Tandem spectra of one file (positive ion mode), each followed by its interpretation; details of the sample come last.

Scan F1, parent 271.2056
145.1013 99 C11H13+
159.1169 40 C12H15+
169.1012 109 C13H13+
187.1117 115 C13H15O+ loss of C6H12
197.1325 175 C15H17+ loss of C4H10O
201.1637 247 C15H21+ loss of C4H6O
211.1481 34 C16H19+ loss of C3H8O
215.1427 43 C15H19O+ loss of C4H8
253.1952 214 C19H25+ loss of H2O
271.2057 999 precursor
Annotation: Composition C19H27O+; not identified further. Confidence 1.00. RT = 11.2 min

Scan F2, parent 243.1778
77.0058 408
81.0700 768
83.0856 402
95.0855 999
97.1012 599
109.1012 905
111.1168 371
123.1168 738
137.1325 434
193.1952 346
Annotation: No annotation. RT = 9.9 min

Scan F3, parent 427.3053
89.0598 898
93.0699 134 C7H9+
121.0648 999 C8H9O+
133.0859 609
147.0804 164 C10H11O+
165.0911 565 C10H13O2+
209.1171 195 C12H17O3+
233.1901 222 C16H25O+
277.2164 191 C18H29O2+
315.1804 505 C16H27O6+
Annotation: Composition C24H43O6+; not identified further. Class: Benzene and substituted derivatives. Confidence 1.00. RT = 10.5 min

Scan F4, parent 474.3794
81.0701 303 C6H9+
93.0700 507 C7H9+
95.0856 374 C7H11+
109.1012 346 C8H13+
119.0858 437 C9H11+
133.1008 305 C10H13+
223.1687 546 C14H23O2+
243.1956 999 C14H27O3+
251.1644 430 C15H23O3+
257.2112 373 C15H29O3+
Annotation: Composition C26H52NO6+; not identified further. Another ion of the same compound would help confirm this. Confidence 0.92. RT = 11.3 min

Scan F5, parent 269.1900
95.0855 181 C7H11+
121.0647 22 C8H9O+
147.0805 11 C10H11O+
147.1167 10 C11H15+
175.1118 101 C12H15O+ loss of C7H10
187.1118 10 C13H15O+ loss of C6H10
213.1275 23 C15H17O+ loss of C4H8
227.1432 20 C16H19O+ loss of C3H6
240.1509 12
269.1899 999 precursor
Annotation: Composition C19H25O+; not identified further. Confidence 1.00. RT = 10.9 min

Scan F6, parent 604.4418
89.0598 780
121.0649 228 C8H9O+
133.0860 681
165.0911 218 C10H13O2+
177.1125 214
233.1903 214 C16H25O+
277.2166 409 C18H29O2+
447.2593 200 C22H39O9+
559.3847 341 C30H55O9+ loss of C2H7N
604.4426 999 precursor
Annotation: Ion C32H62NO9+, likely [M+NH4]+ of C32H58O9; structure open. Class: Benzene and substituted derivatives. Confidence 0.95. RT = 10.5 min.
Possible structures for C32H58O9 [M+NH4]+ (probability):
CCOCCOCCOCCOCCOCCOCCOCCOCCOc1ccc(C(C)(C)CC(C)(C)C)cc1 (in silico) (0.18)
other (0.82)

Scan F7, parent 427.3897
81.0702 70 C6H9+
83.0857 58 C6H11+
95.0856 112 C7H11+
109.1012 113 C8H13+
119.0857 57 C9H11+
133.1014 66 C10H13+
175.1487 160 C13H19+
193.1591 128 C13H21O+
211.1686 61 C13H23O2+
228.1961 999 C13H26NO2+
Annotation: Composition C25H51N2O3+; not identified further. Another ion of the same compound would help confirm this. Confidence 0.92. RT = 11.3 min

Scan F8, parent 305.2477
81.0701 197 C6H9+
95.0855 134 C7H11+
109.1013 68 C8H13+
123.0806 74 C8H11O+
123.1167 160 C9H15+
135.0805 69 C9H11O+
165.1277 97 C11H17O+
191.1427 288 C13H19O+
287.2355 103
305.2480 999 precursor
Annotation: Ion C20H33O2+, likely [M+H]+ of C20H32O2; structure open. Confidence 0.93. RT = 11.7 min

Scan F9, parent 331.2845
81.0701 91 C6H9+
95.0857 29
98.9843 85
115.1123 29
117.0909 27
121.1012 28
123.1168 59 C9H15+
141.1272 122 C9H17O+
159.1167 28
199.1693 999 C12H23O2+
Annotation: Ion C19H39O4+, likely [M+H]+ of C19H38O4; structure open. Class: Fatty Acyls. Confidence 0.96. RT = 11.5 min

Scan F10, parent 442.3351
81.0701 775 C6H9+
83.0857 376 C6H11+
95.0856 800 C7H11+
97.1013 369 C7H13+
109.1013 519 C8H13+
121.1012 346 C9H13+
123.1169 352 C9H15+
301.2891 440 C22H37+
319.2999 999 C22H39O+
336.3262 647 C22H42NO+
Annotation: Formula only (level 4): C25H47NO3S, [M+H]+. RT = 11.4 min

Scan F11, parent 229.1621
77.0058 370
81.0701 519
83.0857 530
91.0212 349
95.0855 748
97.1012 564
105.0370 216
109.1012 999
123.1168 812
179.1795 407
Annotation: No annotation. RT = 9.2 min

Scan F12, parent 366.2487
89.0598 56 C4H9O2+
111.0441 126 C6H7O2+
115.0754 90 C6H11O2+
129.0546 66 C6H9O3+
143.0703 70 C7H11O3+
155.0703 233 C8H11O3+
187.0965 999 C9H15O4+
207.1591 66 C10H23O4+
261.1328 78
348.2684 71
Annotation: Ion C17H36NO7+, likely [M+NH4]+ of C17H32O7; structure open. Confidence 0.99. RT = 9.4 min

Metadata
Source given for the study: environmental samples
Instrument: Q Exactive
Study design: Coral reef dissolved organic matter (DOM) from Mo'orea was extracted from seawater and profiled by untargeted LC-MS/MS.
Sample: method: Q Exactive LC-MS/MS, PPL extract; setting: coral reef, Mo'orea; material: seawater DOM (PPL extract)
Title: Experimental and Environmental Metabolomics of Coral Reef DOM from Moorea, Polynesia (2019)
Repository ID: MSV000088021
